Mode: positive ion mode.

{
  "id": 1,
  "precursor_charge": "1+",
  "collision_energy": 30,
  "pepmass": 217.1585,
  "peaks": [[55.054, 3, "C4H7+ (loss of C11H14O)"], [67.054, 6, "C5H7+ (loss of C10H14O)"], [69.070, 5, "C5H9+ (loss of C10H12O)"], [79.054, 6, "C6H7+ (loss of C9H14O)"], [81.070, 11, "C6H9+ (loss of C9H12O)"], [83.086, 5, "C6H11+ (loss of C9H10O)"], [91.054, 16, "C7H7+ (loss of C8H14O)"], [93.070, 8, "C7H9+ (loss of C8H12O)"], [95.086, 13, "C7H11+ (loss of C8H10O)"], [105.070, 16, "C8H9+ (loss of C7H12O)"], [107.086, 8, "C8H11+ (loss of C7H10O)"], [109.101, 5, "C8H13+ (loss of C7H8O)"], [117.070, 41, "C9H9+ (loss of C6H12O)"], [118.073, 2], [119.086, 20, "C9H11+ (loss of C6H10O)"], [121.065, 2, "C8H9O+ (loss of C7H12)"], [121.101, 11, "C9H13+ (loss of C6H8O)"], [129.070, 13, "C10H9+ (loss of C5H12O)"], [131.086, 35, "C10H11+ (loss of C5H10O)"], [133.101, 17, "C10H13+ (loss of C5H8O)"], [135.080, 4, "C9H11O+ (loss of C6H10)"], [135.117, 7, "C10H15+ (loss of C5H6O)"], [137.096, 2, "C9H13O+ (loss of C6H8)"], [143.086, 19, "C11H11+ (loss of C4H10O)"], [145.101, 5, "C11H13+ (loss of C4H8O)"], [147.117, 8, "C11H15+ (loss of C4H6O)"], [157.101, 15, "C12H13+ (loss of C3H8O)"], [159.117, 2, "C12H15+ (loss of C3H6O)"], [161.133, 7, "C12H17+ (loss of C3H4O)"], [171.117, 5, "C13H15+ (loss of C2H6O)"], [173.133, 4, "C13H17+ (loss of C2H4O)"], [175.148, 4, "C13H19+ (loss of C2H2O)"], [189.164, 8, "C14H21+ (loss of CO)"], [199.148, 28, "C15H19+ (loss of H2O)"], [200.152, 3], [217.159, 100, "C15H21O+ precursor"]]
}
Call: Composition C15H21O+; not identified further. (p = 1.00). RT = 233 s

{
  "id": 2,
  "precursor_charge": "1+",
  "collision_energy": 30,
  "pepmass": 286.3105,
  "peaks": [[57.070, 1, "C4H9+"], [62.060, 1, "C2H8NO+"], [69.070, 1, "C5H9+"], [71.086, 1, "C5H11+"], [81.070, 1, "C6H9+"], [95.086, 1, "C7H11+ (loss of C11H29NO)"], [109.101, 1, "C8H13+ (loss of C10H27NO)"], [121.101, 1], [133.101, 1], [145.101, 1], [156.175, 1, "C10H22N+ (loss of C8H18O)"], [174.185, 3, "C10H24NO+ (loss of C8H16)"], [212.238, 1], [230.248, 7, "C14H32NO+ (loss of C4H8)"], [251.201, 2], [286.311, 100, "C18H40NO+ precursor"]]
}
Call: Composition C18H40NO+; not identified further. (p = 0.99). RT = 233 s

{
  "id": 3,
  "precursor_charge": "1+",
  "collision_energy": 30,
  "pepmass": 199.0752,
  "peaks": [[55.018, 2, "C3H3O+ (loss of C10H8O)"], [69.070, 1], [74.097, 1], [83.086, 1], [91.054, 1, "C7H7+ (loss of C6H4O2)"], [107.086, 1], [115.054, 4, "C9H7+ (loss of C4H4O2)"], [117.070, 2, "C9H9+ (loss of C4H2O2)"], [128.062, 9, "C10H8+•"], [129.070, 10, "C10H9+ (loss of C3H2O2)"], [131.049, 11, "C9H7O+ (loss of C4H4O)"], [131.085, 2], [133.028, 2, "C8H5O2+ (loss of C5H6)"], [141.070, 1, "C11H9+ (loss of C2H2O2)"], [143.049, 1, "C10H7O+ (loss of C3H4O)"], [143.086, 16, "C11H11+ (loss of C2O2)"], [144.089, 1], [145.064, 1, "C10H9O+ (loss of C3H2O)"], [145.101, 1], [152.062, 2, "C12H8+•"], [153.070, 14, "C12H9+ (loss of CH2O2)"], [154.077, 3, "C12H10+•"], [155.061, 2], [155.086, 4, "C12H11+ (loss of CO2)"], [157.065, 7, "C11H9O+ (loss of C2H2O)"], [157.101, 4], [159.044, 8, "C10H7O2+ (loss of C3H4)"], [171.081, 10, "C12H11O+ (loss of CO)"], [171.116, 1], [181.063, 4], [199.076, 100, "C13H11O2+ precursor"]]
}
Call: Composition C13H11O2+; not identified further. (p = 1.00). RT = 236 s

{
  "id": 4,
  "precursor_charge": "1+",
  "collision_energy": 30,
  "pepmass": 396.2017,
  "peaks": [[50.917, 7], [81.070, 11, "C6H9+"], [83.086, 9, "C6H11+"], [88.076, 23], [93.070, 10, "C7H9+"], [95.086, 11, "C7H11+"], [105.070, 8, "C8H9+"], [107.085, 9, "C8H11+"], [119.085, 15, "C9H11+"], [121.065, 28, "C8H9O+"], [123.044, 8, "C7H7O2+"], [135.080, 8, "C9H11O+"], [147.116, 12, "C11H15+"], [185.096, 9, "C13H13O+"], [201.091, 12, "C13H13O2+ (loss of C7H17NO5)"], [203.107, 30, "C13H15O2+ (loss of C7H15NO5)"], [205.122, 11, "C13H17O2+ (loss of C7H13NO5)"], [215.107, 21, "C14H15O2+ (loss of C6H15NO5)"], [229.120, 12], [251.143, 22, "C18H19O+ (loss of C2H11NO6)"], [253.144, 10, "C14H21O4+ (loss of C6H9NO3)"], [269.156, 12], [279.138, 48, "C19H19O2+ (loss of CH11NO5)"], [281.150, 11], [297.149, 37, "C19H21O3+ (loss of CH9NO4)"], [299.164, 13, "C19H23O3+ (loss of CH7NO4)"], [307.132, 35, "C20H19O3+ (loss of H11NO4)"], [315.158, 28], [325.144, 100, "C20H21O4+ (loss of H9NO3)"], [326.148, 24], [343.154, 76, "C20H23O5+ (loss of 2 H2O + NH3)"], [344.158, 12], [361.163, 32]]
}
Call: Composition C20H30NO7+; not identified further. (p = 0.98). RT = 230 s

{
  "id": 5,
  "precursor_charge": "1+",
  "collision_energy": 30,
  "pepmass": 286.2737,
  "peaks": [[55.054, 4, "C4H7+"], [60.044, 40, "C2H6NO+"], [67.054, 6, "C5H7+"], [69.070, 7, "C5H9+"], [81.070, 12, "C6H9+"], [83.085, 5, "C6H11+"], [93.070, 6, "C7H9+ (loss of C10H27NO2)"], [95.085, 9, "C7H11+ (loss of C10H25NO2)"], [97.101, 4, "C7H13+ (loss of C10H23NO2)"], [107.086, 5, "C8H11+ (loss of C9H25NO2)"], [109.101, 6, "C8H13+ (loss of C9H23NO2)"], [121.101, 9, "C9H13+ (loss of C8H23NO2)"], [135.117, 5, "C10H15+ (loss of C7H21NO2)"], [230.248, 6, "C14H32NO+ (loss of C3H4O)"], [238.253, 9, "C16H32N+ (loss of CH4O2)"], [250.253, 7, "C17H32N+ (loss of 2 H2O)"], [268.264, 100, "C17H34NO+ (loss of H2O)"], [269.267, 9], [286.274, 27, "C17H36NO2+ precursor"]]
}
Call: Ion C17H36NO2+, likely [M+H]+ of C17H35NO2; structure open. (p = 0.97). RT = 238 s

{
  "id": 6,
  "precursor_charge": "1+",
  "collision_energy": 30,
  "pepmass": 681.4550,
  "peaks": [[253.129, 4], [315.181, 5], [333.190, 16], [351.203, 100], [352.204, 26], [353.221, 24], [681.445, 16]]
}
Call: Unknown. RT = 231 s

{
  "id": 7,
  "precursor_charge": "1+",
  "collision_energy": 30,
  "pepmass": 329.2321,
  "peaks": [[55.054, 32, "C4H7+"], [67.054, 50, "C5H7+"], [69.070, 38, "C5H9+"], [72.081, 57], [79.054, 19, "C6H7+"], [81.070, 74, "C6H9+"], [83.085, 93, "C6H11+"], [85.065, 22, "C5H9O+"], [93.070, 43, "C7H9+"], [95.086, 52, "C7H11+"], [97.065, 20, "C6H9O+"], [97.101, 31, "C7H13+"], [99.080, 27, "C6H11O+"], [107.086, 21, "C8H11+"], [109.101, 46, "C8H13+"], [111.080, 68, "C7H11O+"], [119.086, 22, "C9H11+"], [121.101, 57, "C9H13+"], [123.117, 21, "C9H15+"], [125.096, 28, "C8H13O+"], [129.091, 25, "C7H13O2+"], [133.101, 24, "C10H13+ (loss of C8H20O5)"], [135.117, 17, "C10H15+ (loss of C8H18O5)"], [139.112, 72, "C9H15O+ (loss of C9H18O4)"], [147.117, 20, "C11H15+ (loss of C7H18O5)"], [149.133, 20, "C11H17+ (loss of C7H16O5)"], [155.107, 43, "C9H15O2+ (loss of C9H18O3)"], [173.117, 42, "C9H17O3+ (loss of C9H16O2)"], [185.117, 37, "C10H17O3+ (loss of C8H16O2)"], [195.138, 20, "C12H19O2+ (loss of C6H14O3)"], [203.127, 100, "C10H19O4+ (loss of C8H14O)"], [264.197, 21], [275.201, 50, "C18H27O2+ (loss of 3 H2O)"], [277.217, 38], [293.211, 46, "C18H29O3+ (loss of 2 H2O)"], [311.220, 30]]
}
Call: Composition C18H33O5+; not identified further. (p = 0.96). RT = 232 s

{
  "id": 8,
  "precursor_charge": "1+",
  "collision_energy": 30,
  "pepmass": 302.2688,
  "peaks": [[60.044, 100, "C2H6NO+"], [81.070, 5, "C6H9+"], [95.085, 5, "C7H11+"], [266.248, 19, "C17H32NO+ (loss of 2 H2O)"], [284.258, 20, "C17H34NO2+ (loss of H2O)"], [302.269, 69, "C17H36NO3+ precursor"]]
}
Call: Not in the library, but it fragments like Cer 20:0;O3 offset by -58.0419 = -C3H6O. Formula C17H35NO3, [M+H]+. Treat the relationship as a lead only. RT = 233 s

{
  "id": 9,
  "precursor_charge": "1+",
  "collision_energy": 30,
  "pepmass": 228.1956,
  "peaks": [[55.054, 19, "C4H7+ (loss of C9H19NO2)"], [57.070, 4, "C4H9+ (loss of C9H17NO2)"], [67.054, 28, "C5H7+ (loss of C8H19NO2)"], [69.070, 21, "C5H9+ (loss of C8H17NO2)"], [71.049, 6, "C4H7O+ (loss of C9H19NO)"], [81.070, 42, "C6H9+ (loss of C7H17NO2)"], [83.086, 44, "C6H11+ (loss of C7H15NO2)"], [85.065, 7, "C5H9O+ (loss of C8H17NO)"], [93.070, 10, "C7H9+ (loss of C6H17NO2)"], [95.086, 100, "C7H11+ (loss of C6H15NO2)"], [97.065, 9, "C6H9O+ (loss of C7H17NO)"], [97.101, 30, "C7H13+ (loss of C6H13NO2)"], [99.080, 5, "C6H11O+ (loss of C7H15NO)"], [105.070, 5, "C8H9+ (loss of C5H17NO2)"], [107.085, 7, "C8H11+ (loss of C5H15NO2)"], [109.101, 64, "C8H13+ (loss of C5H13NO2)"], [111.081, 10, "C7H11O+ (loss of C6H15NO)"], [111.117, 5, "C8H15+ (loss of C5H11NO2)"], [119.086, 13, "C9H11+ (loss of C4H15NO2)"], [121.101, 6, "C9H13+ (loss of C4H13NO2)"], [123.080, 4, "C8H11O+ (loss of C5H15NO)"], [123.117, 11, "C9H15+ (loss of C4H11NO2)"], [133.101, 18, "C10H13+ (loss of C3H13NO2)"], [135.117, 7, "C10H15+ (loss of C3H11NO2)"], [137.096, 9], [147.117, 11, "C11H15+ (loss of C2H11NO2)"], [149.132, 7, "C11H17+ (loss of C2H9NO2)"], [151.148, 12, "C11H19+ (loss of C2H7NO2)"], [175.148, 62, "C13H19+ (loss of 2 H2O + NH3)"], [176.152, 5], [193.159, 37, "C13H21O+ (loss of H2O + NH3)"], [210.186, 7, "C13H24NO+ (loss of H2O)"], [211.169, 20, "C13H23O2+ (loss of NH3)"], [228.196, 21, "C13H26NO2+ precursor"]]
}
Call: Composition C13H26NO2+; not identified further. Likely class: Fatty Acyls. (p = 1.00). RT = 232 s

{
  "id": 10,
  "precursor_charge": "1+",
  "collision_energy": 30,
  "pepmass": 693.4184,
  "peaks": [[499.376, 22, "C30H52NaO4+ (loss of C6H10O7)"], [500.380, 4], [517.387, 100, "C30H54NaO5+ (loss of C6H8O6)"], [518.390, 19], [693.419, 59, "C36H62NaO11+ precursor"]]
}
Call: Ion C36H62NaO11+, likely [M+Na]+ of C36H62O11; structure open. (p = 0.94). RT = 230 s

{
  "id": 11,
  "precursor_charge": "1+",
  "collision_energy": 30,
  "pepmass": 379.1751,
  "peaks": [[81.070, 8, "C6H9+"], [93.070, 9, "C7H9+"], [95.085, 8, "C7H11+"], [105.070, 5, "C8H9+"], [121.065, 21, "C8H9O+"], [123.044, 7, "C7H7O2+"], [147.081, 6, "C10H11O+"], [159.081, 5, "C11H11O+"], [163.076, 5, "C10H11O2+"], [185.097, 9, "C13H13O+ (loss of C7H14O6)"], [187.111, 9, "C13H15O+ (loss of C7H12O6)"], [197.097, 6, "C14H13O+ (loss of C6H14O6)"], [203.107, 27, "C13H15O2+ (loss of C7H12O5)"], [215.107, 26, "C14H15O2+ (loss of C6H12O5)"], [216.115, 8], [237.129, 7], [239.144, 6, "C17H19O+ (loss of C3H8O6)"], [251.143, 20, "C18H19O+ (loss of C2H8O6)"], [253.159, 7, "C18H21O+ (loss of C2H6O6)"], [261.127, 8, "C19H17O+ (loss of CH10O6)"], [263.143, 7, "C19H19O+ (loss of CH8O6)"], [269.153, 11, "C18H21O2+ (loss of C2H6O5)"], [279.138, 44, "C19H19O2+ (loss of CH8O5)"], [281.154, 20, "C19H21O2+ (loss of CH6O5)"], [283.135, 6], [289.125, 6], [297.149, 33, "C19H21O3+ (loss of CH6O4)"], [299.163, 9], [307.133, 35, "C20H19O3+ (loss of H8O4)"], [315.159, 14, "C19H23O4+ (loss of CH2O2 + H2O)"], [325.144, 100, "C20H21O4+ (loss of 3 H2O)"], [326.147, 13], [343.154, 63, "C20H23O5+ (loss of 2 H2O)"], [344.159, 7], [361.166, 33, "C20H25O6+ (loss of H2O)"], [361.233, 6]]
}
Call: Ion C20H27O7+, likely [M+H]+ of C20H26O7; structure open. (p = 0.98). RT = 231 s

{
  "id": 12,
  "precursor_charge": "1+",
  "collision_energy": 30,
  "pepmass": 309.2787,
  "peaks": [[55.054, 25, "C4H7+"], [57.033, 18, "C3H5O+"], [57.070, 28, "C4H9+"], [67.054, 24, "C5H7+"], [69.070, 48, "C5H9+"], [71.085, 17, "C5H11+"], [79.054, 18, "C6H7+"], [81.070, 88, "C6H9+"], [83.086, 42, "C6H11+"], [85.065, 14, "C5H9O+"], [93.070, 28, "C7H9+"], [95.086, 100, "C7H11+"], [97.101, 35, "C7H13+"], [105.070, 23, "C8H9+"], [107.085, 38, "C8H11+"], [109.065, 19, "C7H9O+"], [109.101, 50, "C8H13+"], [111.080, 19, "C7H11O+ (loss of C13H26O)"], [111.117, 18, "C8H15+ (loss of C12H22O2)"], [119.085, 19, "C9H11+ (loss of C11H26O2)"], [121.101, 38, "C9H13+ (loss of C11H24O2)"], [123.080, 25, "C8H11O+ (loss of C12H26O)"], [123.117, 37, "C9H15+ (loss of C11H22O2)"], [125.096, 26, "C8H13O+ (loss of C12H24O)"], [133.101, 18, "C10H13+ (loss of C10H24O2)"], [135.117, 27, "C10H15+ (loss of C10H22O2)"], [137.096, 19, "C9H13O+ (loss of C11H24O)"], [137.132, 19, "C10H17+ (loss of C10H20O2)"], [147.117, 20, "C11H15+ (loss of C9H22O2)"], [149.133, 27, "C11H17+ (loss of C9H20O2)"], [273.185, 35], [273.257, 21, "C20H33+ (loss of 2 H2O)"], [291.195, 67], [291.265, 24], [293.211, 19], [309.276, 36, "C20H37O2+ precursor"]]
}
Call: Composition C20H37O2+; not identified further. Likely class: Fatty Acyls. (p = 1.00). RT = 236 s

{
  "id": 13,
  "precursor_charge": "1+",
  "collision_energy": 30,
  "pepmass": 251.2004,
  "peaks": [[55.054, 9, "C4H7+ (loss of C12H20O2)"], [67.054, 29, "C5H7+ (loss of C11H20O2)"], [69.070, 15, "C5H9+ (loss of C11H18O2)"], [71.049, 5, "C4H7O+ (loss of C12H20O)"], [79.054, 10, "C6H7+ (loss of C10H20O2)"], [81.070, 53, "C6H9+ (loss of C10H18O2)"], [83.049, 4, "C5H7O+ (loss of C11H20O)"], [83.086, 17, "C6H11+ (loss of C10H16O2)"], [85.065, 5, "C5H9O+ (loss of C11H18O)"], [91.054, 5, "C7H7+ (loss of C9H20O2)"], [93.070, 18, "C7H9+ (loss of C9H18O2)"], [95.086, 85, "C7H11+ (loss of C9H16O2)"], [97.065, 5, "C6H9O+ (loss of C10H18O)"], [97.101, 6, "C7H13+ (loss of C9H14O2)"], [105.070, 5, "C8H9+ (loss of C8H18O2)"], [107.086, 15, "C8H11+ (loss of C8H16O2)"], [109.101, 46, "C8H13+ (loss of C8H14O2)"], [111.080, 6, "C7H11O+ (loss of C9H16O)"], [119.086, 8, "C9H11+ (loss of C7H16O2)"], [121.101, 23, "C9H13+ (loss of C7H14O2)"], [123.117, 13, "C9H15+ (loss of C7H12O2)"], [131.086, 5, "C10H11+ (loss of C6H16O2)"], [133.101, 13, "C10H13+ (loss of C6H14O2)"], [135.117, 11, "C10H15+ (loss of C6H12O2)"], [137.096, 5, "C9H13O+ (loss of C7H14O)"], [137.133, 6, "C10H17+ (loss of C6H10O2)"], [139.112, 4, "C9H15O+ (loss of C7H12O)"], [145.101, 8], [147.117, 6, "C11H15+ (loss of C5H12O2)"], [149.133, 9, "C11H17+ (loss of C5H10O2)"], [151.112, 4, "C10H15O+ (loss of C6H12O)"], [159.117, 6], [201.149, 4], [215.180, 15, "C16H23+ (loss of 2 H2O)"], [233.190, 32, "C16H25O+ (loss of H2O)"], [251.201, 100, "C16H27O2+ precursor"]]
}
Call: Composition C16H27O2+; not identified further. Likely class: Fatty Acyls. (p = 1.00). RT = 231 s

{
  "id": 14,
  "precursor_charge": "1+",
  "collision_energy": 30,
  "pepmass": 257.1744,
  "peaks": [[57.070, 12, "C4H9+"], [62.060, 14], [67.054, 5, "C5H7+ (loss of C9H18O4)"], [69.070, 4, "C5H9+ (loss of C9H16O4)"], [71.085, 6, "C5H11+ (loss of C9H14O4)"], [81.070, 13, "C6H9+ (loss of C8H16O4)"], [91.054, 5, "C7H7+ (loss of C7H18O4)"], [95.085, 5, "C7H11+ (loss of C7H14O4)"], [105.070, 8, "C8H9+ (loss of C6H16O4)"], [107.085, 4, "C8H11+ (loss of C6H14O4)"], [119.086, 8, "C9H11+ (loss of C5H14O4)"], [121.101, 8, "C9H13+ (loss of C5H12O4)"], [123.117, 13, "C9H15+ (loss of C5H10O4)"], [131.085, 6, "C10H11+ (loss of C4H14O4)"], [133.101, 6, "C10H13+ (loss of C4H12O4)"], [145.101, 10, "C11H13+ (loss of C3H12O4)"], [147.117, 59, "C11H15+ (loss of C3H10O4)"], [157.101, 13, "C12H13+ (loss of C2H12O4)"], [159.117, 5, "C12H15+ (loss of C2H10O4)"], [165.127, 32, "C11H17O+ (loss of C3H8O3)"], [175.112, 19, "C12H15O+ (loss of C2H10O3)"], [185.133, 6, "C14H17+ (loss of H8O4)"], [193.122, 17, "C12H17O2+ (loss of C2H8O2)"], [211.132, 13], [229.143, 100, "C12H21O4+ (loss of C2H4)"], [230.147, 7], [239.182, 6], [240.269, 13]]
}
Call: Ion C14H25O4+, likely [M+H]+ of C14H24O4; structure open. Likely class: Fatty Acyls. (p = 0.95). RT = 238 s

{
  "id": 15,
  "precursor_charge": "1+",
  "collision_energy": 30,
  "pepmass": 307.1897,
  "peaks": [[55.054, 19, "C4H7+"], [57.034, 25, "C3H5O+"], [57.070, 13, "C4H9+"], [67.054, 25, "C5H7+"], [69.070, 48, "C5H9+"], [79.054, 16, "C6H7+"], [81.070, 65, "C6H9+"], [83.049, 11, "C5H7O+"], [83.086, 29, "C6H11+"], [91.054, 11, "C7H7+"], [93.070, 38, "C7H9+"], [95.049, 12, "C6H7O+"], [95.086, 68, "C7H11+"], [97.101, 26, "C7H13+"], [105.070, 16, "C8H9+"], [107.086, 36, "C8H11+"], [109.065, 14, "C7H9O+ (loss of C11H18O3)"], [109.101, 46, "C8H13+ (loss of C10H14O4)"], [119.085, 17, "C9H11+ (loss of C9H16O4)"], [121.101, 36, "C9H13+ (loss of C9H14O4)"], [123.117, 28, "C9H15+ (loss of C9H12O4)"], [125.096, 23, "C8H13O+ (loss of C10H14O3)"], [133.101, 16, "C10H13+ (loss of C8H14O4)"], [135.081, 16, "C9H11O+ (loss of C9H16O3)"], [135.117, 20, "C10H15+ (loss of C8H12O4)"], [137.132, 24, "C10H17+ (loss of C8H10O4)"], [139.112, 12, "C9H15O+ (loss of C9H12O3)"], [145.101, 12, "C11H13+ (loss of C7H14O4)"], [147.117, 13, "C11H15+ (loss of C7H12O4)"], [149.132, 25, "C11H17+ (loss of C7H10O4)"], [159.081, 21, "C11H11O+ (loss of C7H16O3)"], [233.154, 16, "C15H21O2+ (loss of C3H6O2)"], [271.169, 22, "C18H23O2+ (loss of 2 H2O)"], [289.180, 100, "C18H25O3+ (loss of H2O)"], [289.247, 16], [307.189, 94, "C18H27O4+ precursor"]]
}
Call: Best ion formula, uncertain: C18H27O4+. (p = 0.70). RT = 235 s

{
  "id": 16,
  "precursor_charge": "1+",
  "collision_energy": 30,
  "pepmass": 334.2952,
  "peaks": [[56.050, 1, "C3H6N+"], [57.070, 1, "C4H9+"], [58.065, 2, "C3H8N+"], [60.044, 2, "C2H6NO+"], [74.060, 2, "C3H8NO+"], [81.070, 1, "C6H9+"], [86.060, 3, "C4H8NO+"], [88.076, 2, "C4H10NO+"], [95.086, 1, "C7H11+"], [104.071, 2, "C4H10NO2+"], [132.102, 1, "C6H14NO2+"], [162.113, 1, "C7H16NO3+ (loss of C11H24O)"], [166.107, 3, "C6H16NO4+ (loss of C12H24)"], [242.248, 17, "C15H32NO+ (loss of C3H8O3)"], [243.252, 1], [275.201, 3], [286.275, 7, "C17H36NO2+ (loss of CH4O2)"], [289.179, 1], [315.194, 1], [316.227, 1], [316.285, 2, "C18H38NO3+ (loss of H2O)"], [334.295, 100, "C18H40NO4+ precursor"]]
}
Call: Ion C18H40NO4+, likely [M+H]+ of C18H39NO4; structure open. Likely class: Organonitrogen compounds. (p = 0.91). RT = 232 s.
Chance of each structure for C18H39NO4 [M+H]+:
- CCCCCCCCCCCC[N+]([O-])(CCO)CCOCCO (in silico), p=0.12
- 3-[2,3-dihydroxypropyl(dodecyl)amino]propane-1,2-diol, CCCCCCCCCCCCN(CC(O)CO)CC(O)CO, p=0.11
- not listed, p=0.77

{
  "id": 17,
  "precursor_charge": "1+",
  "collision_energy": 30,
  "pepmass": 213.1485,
  "peaks": [[55.054, 15, "C4H7+ (loss of C8H14O3)"], [57.033, 16, "C3H5O+ (loss of C9H16O2)"], [57.070, 21, "C4H9+ (loss of C8H12O3)"], [67.054, 76, "C5H7+ (loss of C7H14O3)"], [69.070, 33, "C5H9+ (loss of C7H12O3)"], [71.049, 15, "C4H7O+ (loss of C8H14O2)"], [79.054, 18, "C6H7+ (loss of C6H14O3)"], [81.070, 100, "C6H9+ (loss of C6H12O3)"], [83.049, 11, "C5H7O+ (loss of C7H14O2)"], [83.086, 27, "C6H11+ (loss of C6H10O3)"], [85.065, 12, "C5H9O+ (loss of C7H12O2)"], [91.054, 15, "C7H7+ (loss of C5H14O3)"], [93.070, 68, "C7H9+ (loss of C5H12O3)"], [95.086, 45, "C7H11+ (loss of C5H10O3)"], [97.065, 24, "C6H9O+ (loss of C6H12O2)"], [105.070, 14, "C8H9+ (loss of C4H12O3)"], [107.086, 39, "C8H11+ (loss of C4H10O3)"], [109.101, 15, "C8H13+ (loss of C4H8O3)"], [111.081, 13, "C7H11O+ (loss of C5H10O2)"], [117.070, 15, "C9H9+ (loss of C3H12O3)"], [119.086, 12, "C9H11+ (loss of C3H10O3)"], [121.101, 41, "C9H13+ (loss of C3H8O3)"], [131.086, 23, "C10H11+ (loss of C2H10O3)"], [133.101, 23, "C10H13+ (loss of C2H8O3)"], [135.117, 30, "C10H15+ (loss of C2H6O3)"], [143.086, 16, "C11H11+ (loss of CH10O3)"], [145.101, 31, "C11H13+ (loss of CH8O3)"], [149.133, 85, "C11H17+ (loss of CH2O2 + H2O)"], [157.101, 32], [159.117, 44, "C12H15+ (loss of 3 H2O)"], [171.117, 36], [177.128, 22, "C12H17O+ (loss of 2 H2O)"], [177.164, 11], [185.071, 29], [185.133, 11], [195.138, 43, "C12H19O2+ (loss of H2O)"]]
}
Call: Precursor ion composition C12H21O3+; no structure assigned. RT = 230 s

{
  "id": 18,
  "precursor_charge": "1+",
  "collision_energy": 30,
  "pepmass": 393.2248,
  "peaks": [[136.062, 2], [315.193, 3, "C18H28NaO3+ (loss of C2H6O3)"], [333.204, 44, "C18H30NaO4+ (loss of C2H4O2)"], [334.207, 4], [393.224, 100, "C20H34NaO6+ precursor"]]
}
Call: Ion C20H34NaO6+, likely [M+Na]+ of C20H34O6; structure open. (p = 0.96). RT = 233 s

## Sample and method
Organism: Medicago sativa (alfalfa silage)
Mass spectrometer: Thermo Orbitrap Exploris 120
Run details: treatment: no inoculation (water spray control); material: alfalfa silage; method: positive mode; chromatography: Reversed phase; Phenomenex Kinetex HILIC (50 x 2.1 mm, 2.6 μm); sample source: CK Silage
Study: Silage-derived flavonoids reprogram rumen microbiota to improve milk fat synthesis via rumen-mammary gland axis
Repository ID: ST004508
